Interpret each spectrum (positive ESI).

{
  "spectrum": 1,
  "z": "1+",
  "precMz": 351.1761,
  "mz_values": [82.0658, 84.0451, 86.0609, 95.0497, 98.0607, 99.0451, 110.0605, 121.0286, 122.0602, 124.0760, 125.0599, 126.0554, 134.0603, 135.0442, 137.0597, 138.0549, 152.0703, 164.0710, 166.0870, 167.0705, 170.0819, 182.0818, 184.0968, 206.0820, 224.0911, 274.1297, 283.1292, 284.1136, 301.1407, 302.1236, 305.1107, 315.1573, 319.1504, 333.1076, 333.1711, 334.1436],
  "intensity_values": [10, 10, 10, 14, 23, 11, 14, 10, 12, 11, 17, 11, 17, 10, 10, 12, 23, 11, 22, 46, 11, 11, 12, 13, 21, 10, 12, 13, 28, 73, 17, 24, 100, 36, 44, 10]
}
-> C14H27N2O8+; most likely C14H26N2O8 as [M+H]+. No structure assigned. Class: Organooxygen compounds. (p = 0.95). It comes off at 0.9 min.
Peaks: m/z 82.0658 C5H8N+; m/z 84.0451 C4H6NO+; m/z 86.0609 C4H8NO+; m/z 95.0497 C6H7O+; m/z 98.0607 C5H8NO+; m/z 99.0451 C5H7O2+; m/z 110.0605 C6H8NO+; m/z 121.0286 C7H5O2+; m/z 122.0602 C7H8NO+; m/z 124.0760 C7H10NO+; m/z 125.0599 C7H9O2+; m/z 126.0554 C6H8NO2+; m/z 134.0603 C8H8NO+; m/z 135.0442 C8H7O2+; m/z 137.0597 C8H9O2+; m/z 138.0549 C7H8NO2+; m/z 164.0710 C9H10NO2+; m/z 166.0870 C9H12NO2+; m/z 167.0705 C9H11O3+; m/z 170.0819 C8H12NO3+; m/z 182.0818 C9H12NO3+; m/z 184.0968 C9H14NO3+; m/z 206.0820 C11H12NO3+; m/z 274.1297 C12H20NO6+ (loss of C2H7NO2); m/z 283.1292 C13H19N2O5+ (loss of CH8O3); m/z 284.1136 C13H18NO6+ (loss of CH9NO2); m/z 301.1407 C13H21N2O6+ (loss of CH6O2); m/z 302.1236 C13H20NO7+ (loss of CH7NO); m/z 305.1107 C12H19NO8+•; m/z 315.1573 C14H23N2O6+ (loss of 2 H2O); m/z 319.1504 C13H23N2O7+ (loss of CH4O)

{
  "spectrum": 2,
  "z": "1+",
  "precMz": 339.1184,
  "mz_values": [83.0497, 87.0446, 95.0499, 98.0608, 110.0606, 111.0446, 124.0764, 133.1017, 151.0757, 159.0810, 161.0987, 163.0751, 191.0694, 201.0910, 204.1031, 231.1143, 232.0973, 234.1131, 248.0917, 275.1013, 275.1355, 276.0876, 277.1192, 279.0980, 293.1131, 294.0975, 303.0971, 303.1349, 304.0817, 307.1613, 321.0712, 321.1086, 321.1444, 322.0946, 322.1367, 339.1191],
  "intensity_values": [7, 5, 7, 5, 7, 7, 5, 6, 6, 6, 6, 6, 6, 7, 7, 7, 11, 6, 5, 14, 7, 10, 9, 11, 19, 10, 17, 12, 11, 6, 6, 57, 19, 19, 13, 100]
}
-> Composition C15H19N2O7+; not identified further. (p = 0.95). It comes off at 1.1 min.
Peaks: m/z 83.0497 C5H7O+; m/z 87.0446 C4H7O2+; m/z 95.0499 C6H7O+; m/z 98.0608 C5H8NO+; m/z 110.0606 C6H8NO+; m/z 111.0446 C6H7O2+; m/z 124.0764 C7H10NO+; m/z 133.1017 C10H13+; m/z 151.0757 C9H11O2+; m/z 159.0810 C11H11O+; m/z 163.0751 C10H11O2+; m/z 201.0910 C13H13O2+; m/z 204.1031 C12H14NO2+; m/z 231.1143 C13H15N2O2+; m/z 232.0973 C13H14NO3+; m/z 234.1131 C13H16NO3+; m/z 275.1013 C11H17NO7+•; m/z 276.0876 C14H14NO5+ (loss of CH5NO2); m/z 277.1192 C14H17N2O4+ (loss of CH2O3); m/z 279.0980 C13H15N2O5+ (loss of C2H4O2); m/z 294.0975 C14H16NO6+ (loss of CH3NO); m/z 304.0817 C15H14NO6+ (loss of H2O + NH3); m/z 321.1086 C15H17N2O6+ (loss of H2O); m/z 322.0946 C15H16NO7+ (loss of NH3); m/z 339.1191 precursor

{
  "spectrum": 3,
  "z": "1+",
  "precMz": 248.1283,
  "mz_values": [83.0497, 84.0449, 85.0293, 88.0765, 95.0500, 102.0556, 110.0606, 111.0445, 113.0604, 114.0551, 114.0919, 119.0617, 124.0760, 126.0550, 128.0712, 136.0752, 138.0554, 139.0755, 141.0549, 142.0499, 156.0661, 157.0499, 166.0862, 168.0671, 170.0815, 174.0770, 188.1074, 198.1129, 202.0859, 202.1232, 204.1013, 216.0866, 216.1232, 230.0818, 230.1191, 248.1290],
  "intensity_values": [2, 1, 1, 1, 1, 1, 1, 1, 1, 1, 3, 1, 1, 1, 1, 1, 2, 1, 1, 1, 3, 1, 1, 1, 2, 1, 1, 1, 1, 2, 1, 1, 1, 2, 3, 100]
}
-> Composition C14H18NO3+; not identified further. (p = 0.99). It comes off at 1.2 min.
Peaks: m/z 83.0497 C5H7O+; m/z 84.0449 C4H6NO+; m/z 85.0293 C4H5O2+; m/z 88.0765 C4H10NO+; m/z 95.0500 C6H7O+; m/z 102.0556 C4H8NO2+; m/z 110.0606 C6H8NO+; m/z 111.0445 C6H7O2+; m/z 113.0604 C6H9O2+; m/z 114.0551 C5H8NO2+; m/z 114.0919 C6H12NO+; m/z 124.0760 C7H10NO+; m/z 126.0550 C6H8NO2+; m/z 128.0712 C6H10NO2+; m/z 138.0554 C7H8NO2+; m/z 139.0755 C8H11O2+; m/z 141.0549 C7H9O3+; m/z 142.0499 C6H8NO3+; m/z 156.0661 C7H10NO3+ (loss of C7H8); m/z 166.0862 C9H12NO2+ (loss of C5H6O); m/z 168.0671 C8H10NO3+ (loss of C6H8); m/z 170.0815 C8H12NO3+ (loss of C6H6); m/z 188.1074 C12H14NO+ (loss of C2H4O2); m/z 198.1129 C10H16NO3+ (loss of C4H2); m/z 202.1232 C13H16NO+ (loss of CH2O2); m/z 230.1191 C14H16NO2+ (loss of H2O); m/z 248.1290 precursor

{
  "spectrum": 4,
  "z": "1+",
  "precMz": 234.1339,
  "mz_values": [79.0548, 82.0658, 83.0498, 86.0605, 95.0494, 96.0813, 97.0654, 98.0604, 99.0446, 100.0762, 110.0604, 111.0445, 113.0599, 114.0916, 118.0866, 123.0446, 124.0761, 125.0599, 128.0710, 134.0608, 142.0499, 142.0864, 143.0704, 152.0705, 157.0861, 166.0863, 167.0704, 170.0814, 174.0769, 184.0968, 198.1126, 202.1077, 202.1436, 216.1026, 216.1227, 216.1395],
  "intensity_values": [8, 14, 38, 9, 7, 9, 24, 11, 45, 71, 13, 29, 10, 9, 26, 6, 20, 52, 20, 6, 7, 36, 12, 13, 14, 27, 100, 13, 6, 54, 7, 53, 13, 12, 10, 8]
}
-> C10H20NO5+; most likely C10H19NO5 as [M+H]+. No structure assigned. Class: Organooxygen compounds. (p = 0.95). It comes off at 1.2 min.
Peaks: m/z 79.0548 C6H7+; m/z 82.0658 C5H8N+; m/z 83.0498 C5H7O+; m/z 86.0605 C4H8NO+; m/z 95.0494 C6H7O+; m/z 96.0813 C6H10N+; m/z 97.0654 C6H9O+; m/z 98.0604 C5H8NO+; m/z 99.0446 C5H7O2+; m/z 100.0762 C5H10NO+; m/z 110.0604 C6H8NO+; m/z 111.0445 C6H7O2+; m/z 113.0599 C6H9O2+; m/z 114.0916 C6H12NO+; m/z 118.0866 C5H12NO2+; m/z 123.0446 C7H7O2+; m/z 124.0761 C7H10NO+; m/z 125.0599 C7H9O2+; m/z 128.0710 C6H10NO2+; m/z 134.0608 C8H8NO+; m/z 142.0864 C7H12NO2+ (loss of C3H8O3); m/z 143.0704 C7H11O3+ (loss of C3H9NO2); m/z 152.0705 C8H10NO2+ (loss of C2H10O3); m/z 157.0861 C8H13O3+ (loss of C2H7NO2); m/z 166.0863 C9H12NO2+ (loss of CH8O3); m/z 167.0704 C9H11O3+ (loss of CH9NO2); m/z 170.0814 C8H12NO3+ (loss of C2H8O2); m/z 174.0769 C7H12NO4+ (loss of C3H8O); m/z 184.0968 C9H14NO3+ (loss of CH6O2); m/z 198.1126 C10H16NO3+ (loss of 2 H2O); m/z 202.1077 C9H16NO4+ (loss of CH4O)

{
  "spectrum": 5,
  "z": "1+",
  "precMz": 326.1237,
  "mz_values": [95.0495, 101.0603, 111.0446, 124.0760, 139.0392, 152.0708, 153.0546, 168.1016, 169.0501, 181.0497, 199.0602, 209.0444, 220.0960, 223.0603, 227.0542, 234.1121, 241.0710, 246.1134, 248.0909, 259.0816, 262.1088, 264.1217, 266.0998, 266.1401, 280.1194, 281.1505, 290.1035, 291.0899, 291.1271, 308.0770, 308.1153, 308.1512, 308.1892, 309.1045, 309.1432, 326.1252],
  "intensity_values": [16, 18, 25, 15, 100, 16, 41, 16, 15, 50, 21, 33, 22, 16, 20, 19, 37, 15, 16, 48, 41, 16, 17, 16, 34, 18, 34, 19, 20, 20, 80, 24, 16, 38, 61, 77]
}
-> Composition C15H20NO7+; not identified further. (p = 0.99). It comes off at 2.5 min.
Peaks: m/z 95.0495 C6H7O+; m/z 101.0603 C5H9O2+; m/z 111.0446 C6H7O2+; m/z 124.0760 C7H10NO+; m/z 139.0392 C7H7O3+; m/z 152.0708 C8H10NO2+; m/z 153.0546 C8H9O3+; m/z 169.0501 C8H9O4+; m/z 181.0497 C9H9O4+; m/z 199.0602 C9H11O5+; m/z 223.0603 C11H11O5+; m/z 241.0710 C11H13O6+ (loss of C4H7NO); m/z 246.1134 C14H16NO3+ (loss of CH4O4); m/z 259.0816 C11H15O7+ (loss of C4H5N); m/z 262.1088 C14H16NO4+ (loss of CH2O2 + H2O); m/z 280.1194 C14H18NO5+ (loss of CH2O2); m/z 290.1035 C15H16NO5+ (loss of 2 H2O); m/z 308.1153 C15H18NO6+ (loss of H2O); m/z 326.1252 precursor

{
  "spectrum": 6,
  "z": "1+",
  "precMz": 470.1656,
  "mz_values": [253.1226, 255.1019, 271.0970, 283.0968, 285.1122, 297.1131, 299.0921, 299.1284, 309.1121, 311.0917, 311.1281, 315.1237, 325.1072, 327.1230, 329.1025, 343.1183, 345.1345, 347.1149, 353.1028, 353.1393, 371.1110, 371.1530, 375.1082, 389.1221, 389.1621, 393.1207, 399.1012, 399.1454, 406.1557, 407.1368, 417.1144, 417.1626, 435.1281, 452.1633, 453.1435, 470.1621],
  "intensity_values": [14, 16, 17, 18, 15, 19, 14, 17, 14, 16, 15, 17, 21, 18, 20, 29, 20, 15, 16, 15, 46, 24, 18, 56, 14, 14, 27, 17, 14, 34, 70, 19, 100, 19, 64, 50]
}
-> Unassigned. It comes off at 3.2 min.

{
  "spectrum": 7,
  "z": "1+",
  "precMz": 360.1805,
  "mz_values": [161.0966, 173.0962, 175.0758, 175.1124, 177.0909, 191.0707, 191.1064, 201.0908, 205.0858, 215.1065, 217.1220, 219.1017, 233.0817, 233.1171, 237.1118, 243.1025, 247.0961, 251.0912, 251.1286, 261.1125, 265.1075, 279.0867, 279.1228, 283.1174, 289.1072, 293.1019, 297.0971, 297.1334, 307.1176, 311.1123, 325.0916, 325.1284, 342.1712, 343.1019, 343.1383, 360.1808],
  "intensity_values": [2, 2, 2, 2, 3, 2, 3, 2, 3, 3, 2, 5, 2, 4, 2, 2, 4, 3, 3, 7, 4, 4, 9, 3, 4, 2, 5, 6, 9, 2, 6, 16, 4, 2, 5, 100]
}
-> Unassigned. It comes off at 4.0 min.

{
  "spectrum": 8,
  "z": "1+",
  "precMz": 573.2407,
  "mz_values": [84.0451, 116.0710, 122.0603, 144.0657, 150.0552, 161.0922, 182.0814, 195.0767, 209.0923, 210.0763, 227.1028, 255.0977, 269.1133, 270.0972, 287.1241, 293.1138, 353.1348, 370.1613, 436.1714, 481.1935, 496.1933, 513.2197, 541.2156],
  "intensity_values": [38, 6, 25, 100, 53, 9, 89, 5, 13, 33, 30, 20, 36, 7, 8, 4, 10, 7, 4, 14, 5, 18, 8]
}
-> Composition C24H37N4O12+; not identified further. (p = 0.91). It comes off at 4.0 min.
Peaks: m/z 84.0451 C4H6NO+; m/z 116.0710 C5H10NO2+; m/z 122.0603 C7H8NO+; m/z 144.0657 C6H10NO3+; m/z 150.0552 C8H8NO2+; m/z 161.0922 C6H13N2O3+; m/z 182.0814 C9H12NO3+; m/z 195.0767 C9H11N2O3+; m/z 209.0923 C10H13N2O3+; m/z 210.0763 C10H12NO4+; m/z 227.1028 C10H15N2O4+; m/z 255.0977 C11H15N2O5+; m/z 269.1133 C12H17N2O5+; m/z 287.1241 C12H19N2O6+; m/z 293.1138 C14H17N2O5+; m/z 353.1348 C16H21N2O7+; m/z 370.1613 C16H24N3O7+; m/z 481.1935 C21H29N4O9+ (loss of C3H8O3); m/z 496.1933 C22H30N3O10+ (loss of C2H7NO2); m/z 513.2197 C22H33N4O10+ (loss of C2H4O2); m/z 541.2156 C23H33N4O11+ (loss of CH4O)

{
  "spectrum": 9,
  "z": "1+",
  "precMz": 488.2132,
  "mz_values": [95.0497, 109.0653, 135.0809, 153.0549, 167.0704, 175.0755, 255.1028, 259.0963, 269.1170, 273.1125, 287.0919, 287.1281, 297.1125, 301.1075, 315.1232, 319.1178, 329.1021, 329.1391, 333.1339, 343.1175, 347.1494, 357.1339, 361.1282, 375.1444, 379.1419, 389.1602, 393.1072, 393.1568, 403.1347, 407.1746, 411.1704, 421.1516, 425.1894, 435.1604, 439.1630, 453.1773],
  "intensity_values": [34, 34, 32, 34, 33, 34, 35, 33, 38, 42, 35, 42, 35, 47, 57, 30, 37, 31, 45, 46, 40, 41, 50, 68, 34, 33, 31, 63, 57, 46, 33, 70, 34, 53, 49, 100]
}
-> Composition C22H34NO11+; not identified further. (p = 0.98). It comes off at 6.1 min.
Peaks: m/z 95.0497 C6H7O+; m/z 109.0653 C7H9O+; m/z 135.0809 C9H11O+; m/z 153.0549 C8H9O3+; m/z 167.0704 C9H11O3+; m/z 175.0755 C11H11O2+; m/z 255.1028 C16H15O3+; m/z 329.1391 C19H21O5+; m/z 347.1494 C19H23O6+; m/z 357.1339 C20H21O6+; m/z 375.1444 C20H23O7+; m/z 379.1419 C19H23O8+; m/z 389.1602 C21H25O7+ (loss of CH9NO4); m/z 393.1568 C20H25O8+ (loss of C2H9NO3); m/z 421.1516 C21H25O9+ (loss of CH9NO2); m/z 439.1630 C21H27O10+ (loss of CH7NO); m/z 453.1773 C22H29O10+ (loss of H2O + NH3)

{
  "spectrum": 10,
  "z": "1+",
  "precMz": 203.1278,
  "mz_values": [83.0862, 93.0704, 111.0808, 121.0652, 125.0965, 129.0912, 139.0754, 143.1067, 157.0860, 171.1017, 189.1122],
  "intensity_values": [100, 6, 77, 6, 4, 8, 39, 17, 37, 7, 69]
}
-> C10H19O4+; most likely C10H18O4 as [M+H]+. No structure assigned. Class: Fatty Acyls. (p = 0.99). It comes off at 8.2 min.
Peaks: m/z 83.0862 C6H11+; m/z 93.0704 C7H9+; m/z 111.0808 C7H11O+ (loss of C3H8O3); m/z 121.0652 C8H9O+ (loss of C2H10O3); m/z 125.0965 C8H13O+ (loss of C2H6O3); m/z 129.0912 C7H13O2+ (loss of C3H6O2); m/z 139.0754 C8H11O2+ (loss of C2H8O2); m/z 143.1067 C8H15O2+ (loss of C2H4O2); m/z 157.0860 C8H13O3+ (loss of C2H6O); m/z 171.1017 C9H15O3+ (loss of CH4O); m/z 189.1122 C9H17O4+ (loss of CH2)
Candidates for C10H18O4 [M+H]+, with the chance of each: 8-ethoxy-8-oxooctanoic acid, CCOC(=O)CCCCCCC(=O)O: 0.18; Dimethyl suberate, COC(=O)CCCCCCC(=O)OC: 0.13; Sebacic acid, O=C(O)CCCCCCCCC(=O)O: 0.09; COC(=O)CCCCCCCC(=O)O: 0.08; something else: 0.52

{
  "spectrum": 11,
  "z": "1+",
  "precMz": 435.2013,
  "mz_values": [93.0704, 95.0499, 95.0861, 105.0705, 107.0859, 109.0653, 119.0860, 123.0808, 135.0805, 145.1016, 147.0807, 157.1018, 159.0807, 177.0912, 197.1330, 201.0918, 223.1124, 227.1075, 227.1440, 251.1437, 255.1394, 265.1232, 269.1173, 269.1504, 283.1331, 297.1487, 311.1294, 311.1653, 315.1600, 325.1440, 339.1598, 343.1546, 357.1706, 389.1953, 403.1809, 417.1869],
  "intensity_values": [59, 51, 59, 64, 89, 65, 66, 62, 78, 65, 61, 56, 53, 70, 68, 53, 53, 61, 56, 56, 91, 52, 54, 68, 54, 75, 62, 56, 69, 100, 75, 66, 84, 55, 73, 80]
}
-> Composition C23H31O8+; not identified further. (p = 1.00). It comes off at 8.3 min.
Peaks: m/z 93.0704 C7H9+; m/z 95.0499 C6H7O+; m/z 95.0861 C7H11+; m/z 105.0705 C8H9+; m/z 107.0859 C8H11+; m/z 109.0653 C7H9O+; m/z 119.0860 C9H11+; m/z 123.0808 C8H11O+; m/z 135.0805 C9H11O+; m/z 145.1016 C11H13+; m/z 147.0807 C10H11O+; m/z 157.1018 C12H13+; m/z 159.0807 C11H11O+; m/z 177.0912 C11H13O2+; m/z 197.1330 C15H17+; m/z 201.0918 C13H13O2+; m/z 223.1124 C16H15O+; m/z 227.1075 C15H15O2+; m/z 227.1440 C16H19O+; m/z 251.1437 C18H19O+; m/z 255.1394 C17H19O2+; m/z 283.1331 C18H19O3+; m/z 297.1487 C19H21O3+; m/z 311.1653 C20H23O3+; m/z 315.1600 C19H23O4+; m/z 325.1440 C20H21O4+; m/z 339.1598 C21H23O4+ (loss of C2H8O4); m/z 343.1546 C20H23O5+ (loss of C3H8O3); m/z 357.1706 C21H25O5+ (loss of C2H6O3)

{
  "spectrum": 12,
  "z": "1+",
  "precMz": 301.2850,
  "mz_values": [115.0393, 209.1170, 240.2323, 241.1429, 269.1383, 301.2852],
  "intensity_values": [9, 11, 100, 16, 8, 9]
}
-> C17H37N2O2+; most likely C17H36N2O2 as [M+H]+. No structure assigned. (p = 0.93). It comes off at 8.8 min.
Peaks: m/z 240.2323 C15H30NO+ (loss of C2H7NO); m/z 301.2852 precursor
Candidates, with the chance of each: lauramidopropyl dimethylamine oxide, CCCCCCCCCCCC(=O)NCCC[N+](C)(C)[O-] as [M+H]+: 0.29; 3-(dodecanoylamino)propyl-hydroxy-dimethylazanium, CCCCCCCCCCCC(=O)NCCC[N+](C)(C)O as [M]+: 0.04; something else: 0.67

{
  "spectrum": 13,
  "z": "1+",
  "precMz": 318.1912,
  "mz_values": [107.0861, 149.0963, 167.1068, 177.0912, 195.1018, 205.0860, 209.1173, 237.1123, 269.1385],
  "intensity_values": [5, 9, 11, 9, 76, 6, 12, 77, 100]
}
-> C15H28NO6+; most likely C15H24O6 as [M+NH4]+. No structure assigned. (p = 0.99). It comes off at 9.0 min.
Peaks: m/z 107.0861 C8H11+; m/z 149.0963 C10H13O+; m/z 167.1068 C10H15O2+; m/z 205.0860 C12H13O3+; m/z 209.1173 C12H17O3+; m/z 237.1123 C13H17O4+ (loss of C2H11NO2); m/z 269.1385 C14H21O5+ (loss of CH7NO)

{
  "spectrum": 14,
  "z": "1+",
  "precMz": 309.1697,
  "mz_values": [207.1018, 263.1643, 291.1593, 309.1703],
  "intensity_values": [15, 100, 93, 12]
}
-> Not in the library, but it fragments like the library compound (CC(C(=O)O)=C1CCC2(C)CCC(O)C(C)C2C1=O) offset by +42.0106 = +C2H2O. 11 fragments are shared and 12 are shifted. So [M+H]+ of C17H24O5. The formula is firmer than the structure. It comes off at 9.3 min.
Peaks: m/z 263.1643 C16H23O3+ (loss of CH2O2); m/z 291.1593 C17H23O4+ (loss of H2O); m/z 309.1703 precursor

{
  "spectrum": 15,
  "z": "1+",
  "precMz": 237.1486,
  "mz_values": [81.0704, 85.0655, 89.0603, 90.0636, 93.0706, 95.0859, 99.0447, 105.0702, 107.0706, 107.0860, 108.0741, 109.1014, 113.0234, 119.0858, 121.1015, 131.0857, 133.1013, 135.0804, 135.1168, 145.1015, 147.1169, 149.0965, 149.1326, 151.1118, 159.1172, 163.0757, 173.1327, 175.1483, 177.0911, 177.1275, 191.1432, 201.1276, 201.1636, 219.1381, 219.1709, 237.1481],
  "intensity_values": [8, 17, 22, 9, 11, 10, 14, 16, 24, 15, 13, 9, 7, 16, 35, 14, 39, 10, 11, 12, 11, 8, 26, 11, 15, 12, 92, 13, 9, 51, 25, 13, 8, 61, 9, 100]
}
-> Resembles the [M+H]+ spectrum of Damsin (C=C1C(=O)OC2C1CCC(C)C1CCC(=O)C12C, m/z 249.1485); the precursor differs by -C. 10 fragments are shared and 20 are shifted. So [M+H]+ of C14H20O3. Treat the relationship as a lead only. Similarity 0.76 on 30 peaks. It comes off at 9.4 min.
Peaks: m/z 81.0704 C6H9+; m/z 85.0655 C5H9O+; m/z 93.0706 C7H9+; m/z 95.0859 C7H11+; m/z 105.0702 C8H9+; m/z 107.0860 C8H11+; m/z 109.1014 C8H13+; m/z 119.0858 C9H11+; m/z 121.1015 C9H13+; m/z 131.0857 C10H11+; m/z 133.1013 C10H13+; m/z 135.0804 C9H11O+; m/z 135.1168 C10H15+; m/z 145.1015 C11H13+ (loss of C3H8O3); m/z 147.1169 C11H15+ (loss of C3H6O3); m/z 149.0965 C10H13O+ (loss of C4H8O2); m/z 149.1326 C11H17+ (loss of C3H4O3); m/z 159.1172 C12H15+ (loss of C2H6O3); m/z 163.0757 C10H11O2+ (loss of C4H10O); m/z 173.1327 C13H17+ (loss of CH2O2 + H2O); m/z 175.1483 C13H19+ (loss of CH2O3); m/z 177.0911 C11H13O2+ (loss of C3H8O); m/z 177.1275 C12H17O+ (loss of C2H4O2); m/z 191.1432 C13H19O+ (loss of CH2O2); m/z 201.1276 C14H17O+ (loss of 2 H2O); m/z 219.1381 C14H19O2+ (loss of H2O); m/z 237.1481 precursor

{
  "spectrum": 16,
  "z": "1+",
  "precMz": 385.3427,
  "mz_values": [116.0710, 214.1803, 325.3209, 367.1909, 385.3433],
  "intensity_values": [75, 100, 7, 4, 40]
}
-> C22H45N2O3+; most likely C22H44N2O3 as [M+H]+. No structure assigned. (p = 0.96). It comes off at 9.5 min.
Peaks: m/z 116.0710 C5H10NO2+; m/z 214.1803 C12H24NO2+; m/z 385.3433 precursor

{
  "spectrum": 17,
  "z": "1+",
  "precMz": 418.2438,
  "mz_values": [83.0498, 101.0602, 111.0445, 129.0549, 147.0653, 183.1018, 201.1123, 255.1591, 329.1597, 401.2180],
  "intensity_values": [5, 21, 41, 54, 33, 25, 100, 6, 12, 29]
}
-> Tentative: (AA-BD)2 cylic (C20H32O8, [M+NH4]+), O=C1CCCCC(=O)OCCCCOC(=O)CCCCC(=O)OCCCCO1, or a close isomer. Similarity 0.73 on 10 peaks. It comes off at 9.5 min.
Peaks: m/z 83.0498 C5H7O+; m/z 101.0602 C5H9O2+; m/z 111.0445 C6H7O2+; m/z 129.0549 C6H9O3+; m/z 147.0653 C6H11O4+; m/z 183.1018 C10H15O3+; m/z 201.1123 C10H17O4+; m/z 401.2180 C20H33O8+ (loss of NH3)

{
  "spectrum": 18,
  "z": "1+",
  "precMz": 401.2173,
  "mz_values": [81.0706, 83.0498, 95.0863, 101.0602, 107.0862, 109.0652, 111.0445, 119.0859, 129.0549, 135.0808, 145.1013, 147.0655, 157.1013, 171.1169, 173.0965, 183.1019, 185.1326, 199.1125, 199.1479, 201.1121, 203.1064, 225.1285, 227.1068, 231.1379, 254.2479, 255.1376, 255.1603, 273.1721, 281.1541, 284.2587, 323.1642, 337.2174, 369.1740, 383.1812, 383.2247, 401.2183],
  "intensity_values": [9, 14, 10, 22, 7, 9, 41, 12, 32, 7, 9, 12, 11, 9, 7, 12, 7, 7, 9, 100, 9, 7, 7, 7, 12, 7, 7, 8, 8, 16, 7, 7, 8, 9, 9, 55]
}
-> Composition C20H33O8+; not identified further. (p = 0.99). It comes off at 9.7 min.
Peaks: m/z 81.0706 C6H9+; m/z 83.0498 C5H7O+; m/z 95.0863 C7H11+; m/z 101.0602 C5H9O2+; m/z 107.0862 C8H11+; m/z 109.0652 C7H9O+; m/z 111.0445 C6H7O2+; m/z 119.0859 C9H11+; m/z 129.0549 C6H9O3+; m/z 135.0808 C9H11O+; m/z 145.1013 C11H13+; m/z 147.0655 C6H11O4+; m/z 157.1013 C12H13+; m/z 171.1169 C13H15+; m/z 173.0965 C12H13O+; m/z 183.1019 C10H15O3+; m/z 185.1326 C14H17+; m/z 199.1125 C14H15O+; m/z 201.1121 C10H17O4+; m/z 255.1603 C14H23O4+; m/z 281.1541 C19H21O2+; m/z 401.2183 precursor

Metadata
Source given for the study: environmental samples
MS platform: Q Exactive
Preparation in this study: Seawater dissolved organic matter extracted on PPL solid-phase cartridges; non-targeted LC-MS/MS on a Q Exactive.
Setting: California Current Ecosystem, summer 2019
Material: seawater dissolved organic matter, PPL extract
Extract: PPL solid-phase extraction
Dataset: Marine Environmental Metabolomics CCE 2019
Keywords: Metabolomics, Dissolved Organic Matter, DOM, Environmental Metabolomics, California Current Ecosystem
